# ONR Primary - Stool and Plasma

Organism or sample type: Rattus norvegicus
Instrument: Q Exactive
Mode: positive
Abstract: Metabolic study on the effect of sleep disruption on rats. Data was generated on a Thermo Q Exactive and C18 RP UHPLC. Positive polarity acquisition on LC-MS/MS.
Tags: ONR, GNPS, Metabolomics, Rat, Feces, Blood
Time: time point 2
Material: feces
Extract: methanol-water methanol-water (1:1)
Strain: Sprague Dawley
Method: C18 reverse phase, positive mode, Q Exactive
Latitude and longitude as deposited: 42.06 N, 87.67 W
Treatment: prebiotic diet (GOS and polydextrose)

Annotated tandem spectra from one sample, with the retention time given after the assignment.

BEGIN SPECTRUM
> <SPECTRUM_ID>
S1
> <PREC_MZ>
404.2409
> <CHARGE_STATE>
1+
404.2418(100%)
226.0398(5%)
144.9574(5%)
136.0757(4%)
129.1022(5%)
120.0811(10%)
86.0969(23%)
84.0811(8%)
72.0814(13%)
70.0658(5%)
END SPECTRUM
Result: Ion C21H35NNaO5+, likely [M+Na]+ of C21H35NO5; structure open. Another ion of the same compound would help confirm this. (p = 0.92). Elutes at 2.7 min.
Peaks: m/z 70.0658 C4H8N+; m/z 72.0814 C4H10N+; m/z 84.0811 C5H10N+; m/z 86.0969 C5H12N+; m/z 120.0811 C8H10N+; m/z 136.0757 C8H10NO+; m/z 404.2418 C21H35NNaO5+ (precursor)

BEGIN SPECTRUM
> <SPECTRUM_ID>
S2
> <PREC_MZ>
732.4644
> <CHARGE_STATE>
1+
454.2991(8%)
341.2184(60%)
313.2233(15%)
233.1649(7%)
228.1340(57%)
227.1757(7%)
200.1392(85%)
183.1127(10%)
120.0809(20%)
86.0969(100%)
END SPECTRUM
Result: Ion C37H62N7O8+, likely [M+H]+ of C37H61N7O8; structure open. (p = 0.99). Elutes at 4.3 min.
Peaks: m/z 86.0969 C5H12N+; m/z 120.0809 C8H10N+; m/z 183.1127 C9H15N2O2+; m/z 200.1392 C9H18N3O2+; m/z 227.1757 C12H23N2O2+; m/z 228.1340 C10H18N3O3+; m/z 233.1649 C14H21N2O+; m/z 313.2233 C15H29N4O3+; m/z 454.2991 C17H40N7O7+

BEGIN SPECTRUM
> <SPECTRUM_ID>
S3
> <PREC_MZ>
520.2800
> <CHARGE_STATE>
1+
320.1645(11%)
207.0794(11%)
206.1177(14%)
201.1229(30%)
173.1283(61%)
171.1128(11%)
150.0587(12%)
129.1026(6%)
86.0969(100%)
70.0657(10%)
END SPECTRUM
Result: Ion C22H42N5O7S+, likely [M+H]+ of C22H41N5O7S; structure open. (p = 0.97). Elutes at 3.0 min.
Peaks: m/z 70.0657 C4H8N+; m/z 86.0969 C5H12N+; m/z 129.1026 C6H13N2O+; m/z 150.0587 C5H12NO2S+; m/z 171.1128 C8H15N2O2+; m/z 173.1283 C8H17N2O2+; m/z 201.1229 C9H17N2O3+; m/z 206.1177 C12H16NO2+; m/z 207.0794 C7H15N2O3S+; m/z 320.1645 C13H26N3O4S+

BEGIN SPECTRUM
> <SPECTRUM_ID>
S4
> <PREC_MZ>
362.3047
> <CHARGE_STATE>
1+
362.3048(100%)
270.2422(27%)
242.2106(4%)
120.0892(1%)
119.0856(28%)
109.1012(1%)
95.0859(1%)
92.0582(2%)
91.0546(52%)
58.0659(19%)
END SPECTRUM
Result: The ion is C23H40NO2+. (p = 1.00). Elutes at 5.0 min.
Peaks: m/z 58.0659 C3H8N+; m/z 91.0546 C7H7+; m/z 119.0856 C9H11+; m/z 242.2106 C14H28NO2+; m/z 270.2422 C16H32NO2+ loss of C7H8; m/z 362.3048 C23H40NO2+ (precursor)

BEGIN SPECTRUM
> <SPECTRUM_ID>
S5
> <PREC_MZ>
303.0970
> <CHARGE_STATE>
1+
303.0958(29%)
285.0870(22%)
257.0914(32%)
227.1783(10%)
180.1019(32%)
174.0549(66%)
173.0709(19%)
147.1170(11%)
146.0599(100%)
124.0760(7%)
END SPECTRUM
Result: Ion C15H15N2O5+, likely [M+H]+ of C15H14N2O5; structure open. (p = 0.78). Elutes at 3.5 min.
Peaks: m/z 124.0760 C7H10NO+; m/z 146.0599 C9H8NO+; m/z 173.0709 C10H9N2O+; m/z 174.0549 C10H8NO2+; m/z 257.0914 C14H13N2O3+ loss of CH2O2; m/z 285.0870 C15H13N2O4+ loss of H2O; m/z 303.0958 C15H15N2O5+ (precursor)

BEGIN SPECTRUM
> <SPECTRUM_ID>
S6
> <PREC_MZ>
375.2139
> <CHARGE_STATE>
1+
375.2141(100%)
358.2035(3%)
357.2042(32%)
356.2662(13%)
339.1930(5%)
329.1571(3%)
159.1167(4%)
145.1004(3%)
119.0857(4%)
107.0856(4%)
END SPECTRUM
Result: Ion C20H32NaO5+, likely [M+Na]+ of C20H32O5; structure open. (p = 0.93). Elutes at 4.2 min.
Peaks: m/z 107.0856 C8H11+; m/z 119.0857 C9H11+; m/z 145.1004 C11H13+; m/z 159.1167 C12H15+; m/z 357.2042 C20H30NaO4+ loss of H2O; m/z 375.2141 C20H32NaO5+ (precursor)

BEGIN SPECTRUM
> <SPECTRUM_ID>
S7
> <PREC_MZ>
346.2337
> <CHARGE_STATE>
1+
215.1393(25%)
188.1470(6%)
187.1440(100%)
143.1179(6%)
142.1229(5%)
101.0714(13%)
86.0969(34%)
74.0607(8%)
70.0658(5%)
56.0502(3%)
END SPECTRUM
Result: The ion is C16H32N3O5+. (p = 1.00). Elutes at 2.7 min.
Peaks: m/z 70.0658 C4H8N+; m/z 74.0607 C3H8NO+; m/z 86.0969 C5H12N+; m/z 101.0714 C4H9N2O+; m/z 142.1229 C8H16NO+; m/z 143.1179 C7H15N2O+; m/z 187.1440 C9H19N2O2+; m/z 215.1393 C10H19N2O3+

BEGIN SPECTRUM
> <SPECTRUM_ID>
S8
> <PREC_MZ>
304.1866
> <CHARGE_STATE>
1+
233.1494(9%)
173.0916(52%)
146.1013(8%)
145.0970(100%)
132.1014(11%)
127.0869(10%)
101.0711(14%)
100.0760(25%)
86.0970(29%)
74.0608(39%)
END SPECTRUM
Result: Ion C13H26N3O5+, likely [M+H]+ of C13H25N3O5; structure open. (p = 0.98). Elutes at 0.9 min.
Chance of each structure for C13H25N3O5 [M+H]+: Ala-Thr-Leu, CC(C)CC(NC(=O)C(NC(=O)C(C)N)C(C)O)C(=O)O, p=0.11; Thr-Ala-Leu, CC(C)CC(NC(=O)C(C)NC(=O)C(N)C(C)O)C(=O)O, p=0.06; Ala-Thr-Ile, CCC(C)C(NC(=O)C(NC(=O)C(C)N)C(C)O)C(=O)O, p=0.04; not listed, p=0.79
Peaks: m/z 74.0608 C3H8NO+; m/z 86.0970 C5H12N+; m/z 100.0760 C5H10NO+; m/z 101.0711 C4H9N2O+; m/z 127.0869 C6H11N2O+; m/z 132.1014 C6H14NO2+; m/z 145.0970 C6H13N2O2+; m/z 173.0916 C7H13N2O3+; m/z 233.1494 C10H21N2O4+ loss of C3H5NO

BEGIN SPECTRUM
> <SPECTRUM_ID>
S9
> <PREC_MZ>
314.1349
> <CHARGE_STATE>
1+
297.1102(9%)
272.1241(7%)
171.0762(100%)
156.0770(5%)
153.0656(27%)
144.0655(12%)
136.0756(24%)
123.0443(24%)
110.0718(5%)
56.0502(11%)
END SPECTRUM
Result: Ion C13H20N3O6+; neutral C13H19N3O6, RDBE 6; structure open. Elutes at 0.7 min.
Peaks: m/z 56.0502 C3H6N+; m/z 110.0718 C5H8N3+; m/z 123.0443 C7H7O2+; m/z 136.0756 C8H10NO+; m/z 144.0655 C6H10NO3+; m/z 153.0656 C7H9N2O2+; m/z 156.0770 C6H10N3O2+; m/z 171.0762 C7H11N2O3+; m/z 272.1241 C11H18N3O5+ loss of C2H2O

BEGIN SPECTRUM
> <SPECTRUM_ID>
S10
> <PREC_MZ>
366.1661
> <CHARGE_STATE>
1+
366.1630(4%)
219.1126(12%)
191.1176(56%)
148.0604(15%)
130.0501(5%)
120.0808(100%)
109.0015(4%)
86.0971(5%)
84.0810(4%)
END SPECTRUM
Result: Ion C17H24N3O6+, likely [M+H]+ of C17H23N3O6; structure open. (p = 0.99). Elutes at 0.8 min.
Chance of each structure for C17H23N3O6 [M+H]+: Ala-Phe-Glu, CC(N)C(=O)NC(Cc1ccccc1)C(=O)NC(CCC(=O)O)C(=O)O, p=0.13; Phe-Ala-Glu, CC(NC(=O)C(N)Cc1ccccc1)C(=O)NC(CCC(=O)O)C(=O)O, p=0.07; not listed, p=0.80
Peaks: m/z 86.0971 C5H12N+; m/z 120.0808 C8H10N+; m/z 130.0501 C5H8NO3+; m/z 148.0604 C5H10NO4+; m/z 191.1176 C11H15N2O+; m/z 219.1126 C12H15N2O2+; m/z 366.1630 C17H24N3O6+ (precursor)

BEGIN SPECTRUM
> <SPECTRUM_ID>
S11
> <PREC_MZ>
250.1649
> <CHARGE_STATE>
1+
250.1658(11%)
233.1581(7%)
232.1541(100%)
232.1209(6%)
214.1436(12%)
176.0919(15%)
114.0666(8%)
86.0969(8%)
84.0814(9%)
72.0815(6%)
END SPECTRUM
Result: Ion C11H24NO5+, likely [M+H]+ of C11H23NO5; structure open. (p = 0.96). Elutes at 0.5 min.
Chance of each structure for C11H23NO5 [M+H]+: 3-[butyl(methyl)amino]-6-(hydroxymethyl)oxane-2,4,5-triol, CCCCN(C)C1C(O)OC(CO)C(O)C1O, p=0.24; 3,4,5,6-tetrahydroxy-2-(pentylamino)hexanal, CCCCCNC(C=O)C(O)C(O)C(O)CO, p=0.11; CCC(C)N(C)C1C(O)OC(CO)C(O)C1O, p=0.04; not listed, p=0.61
Peaks: m/z 72.0815 C4H10N+; m/z 84.0814 C5H10N+; m/z 86.0969 C5H12N+; m/z 176.0919 C7H14NO4+ loss of C4H10O; m/z 214.1436 C11H20NO3+ loss of 2 H2O; m/z 232.1541 C11H22NO4+ loss of H2O; m/z 250.1658 C11H24NO5+ (precursor)

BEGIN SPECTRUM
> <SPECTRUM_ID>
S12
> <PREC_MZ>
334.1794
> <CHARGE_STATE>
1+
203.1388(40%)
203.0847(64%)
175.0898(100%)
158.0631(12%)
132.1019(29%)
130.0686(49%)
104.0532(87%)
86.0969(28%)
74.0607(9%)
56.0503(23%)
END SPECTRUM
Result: Ion C14H28N3O4S+, likely [M+H]+ of C14H27N3O4S; structure open. (p = 1.00). Elutes at 2.5 min.
Chance of each structure for C14H27N3O4S [M+H]+: Met-Ala-Leu, CSCCC(N)C(=O)NC(C)C(=O)NC(CC(C)C)C(=O)O, p=0.20; Met-Ala-Ile, CCC(C)C(NC(=O)C(C)NC(=O)C(N)CCSC)C(=O)O, p=0.03; not listed, p=0.77
Peaks: m/z 56.0503 C3H6N+; m/z 74.0607 C3H8NO+; m/z 86.0969 C5H12N+; m/z 104.0532 C4H10NS+; m/z 130.0686 C6H12NS+; m/z 132.1019 C6H14NO2+; m/z 158.0631 C7H12NOS+; m/z 175.0898 C7H15N2OS+; m/z 203.0847 C8H15N2O2S+; m/z 203.1388 C9H19N2O3+

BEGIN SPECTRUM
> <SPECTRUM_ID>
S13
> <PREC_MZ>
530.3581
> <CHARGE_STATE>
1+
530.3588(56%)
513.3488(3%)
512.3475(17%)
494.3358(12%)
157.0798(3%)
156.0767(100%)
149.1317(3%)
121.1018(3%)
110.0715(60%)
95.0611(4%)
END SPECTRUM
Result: [M+H]+ of His-CDCA (C30H47N3O5); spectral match. CC(CCC(=O)NC(Cc1c[nH]cn1)C(=O)O)C1CCC2C3C(O)CC4CC(O)CCC4(C)C3CCC12C Ambiguous: His-HDCA (CC(CCC(=O)NC(Cc1c[nH]cn1)C(=O)O)C1CCC2C3CC(O)C4CC(O)CCC4(C)C3CCC12C) fits too. Elutes at 4.5 min.
Peaks: m/z 95.0611 C5H7N2+; m/z 110.0715 C5H8N3+; m/z 156.0767 C6H10N3O2+; m/z 512.3475 C30H46N3O4+ loss of H2O; m/z 530.3588 C30H48N3O5+ (precursor)

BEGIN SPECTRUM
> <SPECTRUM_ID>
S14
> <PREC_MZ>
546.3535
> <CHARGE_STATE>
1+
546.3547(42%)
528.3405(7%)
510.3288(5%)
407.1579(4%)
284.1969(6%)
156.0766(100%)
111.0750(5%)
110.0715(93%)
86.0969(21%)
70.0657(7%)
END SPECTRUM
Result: Ion C30H48N3O6+, likely [M+H]+ of C30H47N3O6; structure open. (p = 0.97). Elutes at 3.6 min.
Chance of each structure for C30H47N3O6 [M+H]+: His-CA, CC(CCC(=O)NC(Cc1cnc[nH]1)C(=O)O)C1CCC2C3C(O)CC4CC(O)CCC4(C)C3CC(O)C12C, p=0.14; His-bMCA, CC(CCC(=O)NC(Cc1cnc[nH]1)C(=O)O)C1CCC2C3C(O)C(O)C4CC(O)CCC4(C)C3CCC12C (in silico), p=0.08; not listed, p=0.78
Peaks: m/z 70.0657 C4H8N+; m/z 86.0969 C5H12N+; m/z 110.0715 C5H8N3+; m/z 156.0766 C6H10N3O2+; m/z 284.1969 C14H26N3O3+; m/z 546.3547 C30H48N3O6+ (precursor)

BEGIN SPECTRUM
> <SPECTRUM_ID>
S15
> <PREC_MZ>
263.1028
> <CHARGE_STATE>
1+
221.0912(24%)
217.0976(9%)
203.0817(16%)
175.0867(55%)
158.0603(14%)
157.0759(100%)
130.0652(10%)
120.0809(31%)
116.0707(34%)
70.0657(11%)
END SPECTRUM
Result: Ion C13H15N2O4+, likely [M+H]+ of C13H14N2O4; structure open. (p = 0.97). Elutes at 2.0 min.
Chance of each structure for C13H14N2O4 [M+H]+: CC(=O)N1C(C(=O)O)CC2(O)c3ccccc3NC12, p=0.40; 2-acetamido-3-(2-oxo-1,3-dihydroindol-3-yl)propanoic acid, CC(=O)NC(CC1C(=O)Nc2ccccc21)C(=O)O, p=0.16; not listed, p=0.44
Peaks: m/z 70.0657 C4H8N+; m/z 116.0707 C5H10NO2+; m/z 120.0809 C8H10N+; m/z 130.0652 C9H8N+; m/z 157.0759 C10H9N2+; m/z 158.0603 C10H8NO+; m/z 175.0867 C10H11N2O+ loss of C3H4O3; m/z 203.0817 C11H11N2O2+ loss of C2H4O2; m/z 217.0976 C12H13N2O2+ loss of CH2O2

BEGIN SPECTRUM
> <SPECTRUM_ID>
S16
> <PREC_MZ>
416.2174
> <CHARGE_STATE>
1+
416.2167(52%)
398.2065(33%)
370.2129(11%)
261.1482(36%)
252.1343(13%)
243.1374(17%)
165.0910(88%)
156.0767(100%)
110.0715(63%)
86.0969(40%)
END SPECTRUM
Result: Ion C22H30N3O5+, likely [M+H]+ of C22H29N3O5; structure open. Likely class: Carboxylic acids and derivatives. (p = 0.98). Elutes at 3.2 min.
Chance of each structure for C22H29N3O5 [M+H]+: Cc1c(C)c2c(c(C)c1O)CCC(C)(CCC(=O)NC(Cc1cnc[nH]1)C(=O)O)O2 (in silico), p=0.21; not listed, p=0.79
Peaks: m/z 86.0969 C5H12N+; m/z 110.0715 C5H8N3+; m/z 156.0767 C6H10N3O2+; m/z 165.0910 C10H13O2+; m/z 243.1374 C16H19O2+; m/z 252.1343 C12H18N3O3+; m/z 261.1482 C16H21O3+; m/z 370.2129 C21H28N3O3+ loss of CH2O2; m/z 398.2065 C22H28N3O4+ loss of H2O; m/z 416.2167 C22H30N3O5+ (precursor)

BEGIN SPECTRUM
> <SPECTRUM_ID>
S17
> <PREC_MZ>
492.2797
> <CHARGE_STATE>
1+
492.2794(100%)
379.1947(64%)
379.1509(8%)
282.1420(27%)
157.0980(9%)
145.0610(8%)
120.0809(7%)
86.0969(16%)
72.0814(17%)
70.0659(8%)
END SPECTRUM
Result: Ion C22H39N5NaO6+, likely [M+Na]+ of C22H39N5O6; structure open. (p = 0.95). Elutes at 3.0 min.
Peaks: m/z 70.0659 C4H8N+; m/z 72.0814 C4H10N+; m/z 86.0969 C5H12N+; m/z 120.0809 C8H10N+; m/z 145.0610 C5H9N2O3+; m/z 379.1947 C16H28N4NaO5+; m/z 492.2794 C22H39N5NaO6+ (precursor)

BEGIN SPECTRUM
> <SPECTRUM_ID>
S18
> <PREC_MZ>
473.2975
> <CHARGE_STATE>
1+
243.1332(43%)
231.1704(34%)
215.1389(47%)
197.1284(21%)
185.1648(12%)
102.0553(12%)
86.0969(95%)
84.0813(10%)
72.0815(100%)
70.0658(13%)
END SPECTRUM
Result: Ion C22H41N4O7+, likely [M+H]+ of C22H40N4O7; structure open. (p = 0.98). Elutes at 3.0 min.
Peaks: m/z 70.0658 C4H8N+; m/z 72.0815 C4H10N+; m/z 84.0813 C5H10N+; m/z 86.0969 C5H12N+; m/z 102.0553 C4H8NO2+; m/z 185.1648 C10H21N2O+; m/z 197.1284 C10H17N2O2+; m/z 215.1389 C10H19N2O3+; m/z 231.1704 C11H23N2O3+; m/z 243.1332 C11H19N2O4+

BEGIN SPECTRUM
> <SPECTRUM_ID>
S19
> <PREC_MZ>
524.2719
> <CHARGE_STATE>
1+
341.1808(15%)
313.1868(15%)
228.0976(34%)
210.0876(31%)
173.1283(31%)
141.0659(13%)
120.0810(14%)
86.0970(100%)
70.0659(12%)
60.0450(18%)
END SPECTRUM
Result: Ion C24H38N5O8+, likely [M+H]+ of C24H37N5O8; structure open. (p = 0.98). Elutes at 3.0 min.
Peaks: m/z 60.0450 C2H6NO+; m/z 70.0659 C4H8N+; m/z 86.0970 C5H12N+; m/z 120.0810 C8H10N+; m/z 141.0659 C6H9N2O2+; m/z 173.1283 C8H17N2O2+; m/z 210.0876 C9H12N3O3+; m/z 228.0976 C9H14N3O4+; m/z 341.1808 C15H25N4O5+

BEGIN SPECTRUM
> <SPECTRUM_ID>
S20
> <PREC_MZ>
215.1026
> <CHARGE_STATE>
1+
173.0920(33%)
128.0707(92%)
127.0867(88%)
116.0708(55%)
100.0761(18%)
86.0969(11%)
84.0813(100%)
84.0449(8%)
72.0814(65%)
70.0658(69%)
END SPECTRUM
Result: The ion is C9H15N2O4+. (p = 1.00). Elutes at 0.4 min.
Chance of each structure: N-acetyl-LL-2,6-diaminopimelic acid, CC(=O)NC(CCCC(N)C(=O)O)C(=O)O as [M+H-H2O]+, p=0.09; N6-[(2-Propynyloxy)carbonyl]-lysine, C#COC(=O)NCCCCC(N)C(=O)O as [M+H]+, p=0.05; not listed, p=0.86
Peaks: m/z 70.0658 C4H8N+; m/z 72.0814 C4H10N+; m/z 84.0449 C4H6NO+; m/z 84.0813 C5H10N+; m/z 86.0969 C5H12N+; m/z 100.0761 C5H10NO+; m/z 116.0708 C5H10NO2+ loss of C4H5NO2; m/z 127.0867 C6H11N2O+ loss of C3H4O3; m/z 128.0707 C6H10NO2+ loss of C3H5NO2; m/z 173.0920 C7H13N2O3+ loss of C2H2O

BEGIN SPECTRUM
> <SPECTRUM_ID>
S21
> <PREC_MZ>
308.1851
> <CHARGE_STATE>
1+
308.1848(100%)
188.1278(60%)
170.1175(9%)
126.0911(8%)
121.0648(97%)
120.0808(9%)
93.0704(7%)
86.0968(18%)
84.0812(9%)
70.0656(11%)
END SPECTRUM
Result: The ion is C17H26NO4+. (p = 0.98). Elutes at 2.6 min.
Peaks: m/z 70.0656 C4H8N+; m/z 84.0812 C5H10N+; m/z 86.0968 C5H12N+; m/z 93.0704 C7H9+; m/z 120.0808 C8H10N+; m/z 121.0648 C8H9O+; m/z 126.0911 C7H12NO+; m/z 170.1175 C9H16NO2+; m/z 188.1278 C9H18NO3+; m/z 308.1848 C17H26NO4+ (precursor)

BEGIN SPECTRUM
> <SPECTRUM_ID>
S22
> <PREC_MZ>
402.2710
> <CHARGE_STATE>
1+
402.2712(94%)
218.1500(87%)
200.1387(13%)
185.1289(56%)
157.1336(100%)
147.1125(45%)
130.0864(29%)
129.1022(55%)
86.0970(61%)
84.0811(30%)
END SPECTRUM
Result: Ion C18H36N5O5+, likely [M+H]+ of C18H35N5O5; structure open. (p = 0.96). Elutes at 1.2 min.
Peaks: m/z 84.0811 C5H10N+; m/z 86.0970 C5H12N+; m/z 129.1022 C6H13N2O+; m/z 130.0864 C6H12NO2+; m/z 147.1125 C6H15N2O2+; m/z 157.1336 C8H17N2O+; m/z 185.1289 C9H17N2O2+; m/z 200.1387 C9H18N3O2+; m/z 218.1500 C9H20N3O3+; m/z 402.2712 C18H36N5O5+ (precursor)

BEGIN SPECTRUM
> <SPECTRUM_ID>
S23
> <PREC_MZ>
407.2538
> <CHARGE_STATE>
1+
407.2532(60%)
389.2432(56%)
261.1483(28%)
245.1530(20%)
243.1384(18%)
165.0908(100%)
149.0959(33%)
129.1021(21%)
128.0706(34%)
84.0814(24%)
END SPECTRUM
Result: Ion C22H35N2O5+, likely [M+H]+ of C22H34N2O5; structure open. (p = 0.83). Elutes at 3.3 min.
Chance of each structure for C22H34N2O5 [M+H]+: Cc1c(C)c2c(c(C)c1O)CCC(C)(CCC(=O)NC(CCCCN)C(=O)O)O2 (in silico), p=0.08; Cc1c(C)c2c(c(C)c1O)CCC(C)(CCC(=O)NCCCCC(N)C(=O)O)O2 (in silico), p=0.07; not listed, p=0.85
Peaks: m/z 84.0814 C5H10N+; m/z 128.0706 C6H10NO2+; m/z 129.1021 C6H13N2O+; m/z 149.0959 C10H13O+; m/z 165.0908 C10H13O2+; m/z 243.1384 C16H19O2+; m/z 245.1530 C16H21O2+; m/z 261.1483 C16H21O3+; m/z 389.2432 C22H33N2O4+ loss of H2O; m/z 407.2532 C22H35N2O5+ (precursor)

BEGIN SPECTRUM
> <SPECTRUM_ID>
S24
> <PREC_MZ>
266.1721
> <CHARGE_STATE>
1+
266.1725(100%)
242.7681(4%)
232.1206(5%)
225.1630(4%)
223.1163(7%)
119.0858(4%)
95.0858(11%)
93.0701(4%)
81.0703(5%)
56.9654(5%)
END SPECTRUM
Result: Ion C13H25NNaO3+, likely [M+Na]+ of C13H25NO3; structure open. Another ion of the same compound would help confirm this. (p = 0.90). Elutes at 4.3 min.
Peaks: m/z 81.0703 C6H9+; m/z 93.0701 C7H9+; m/z 95.0858 C7H11+; m/z 119.0858 C9H11+; m/z 266.1725 C13H25NNaO3+ (precursor)
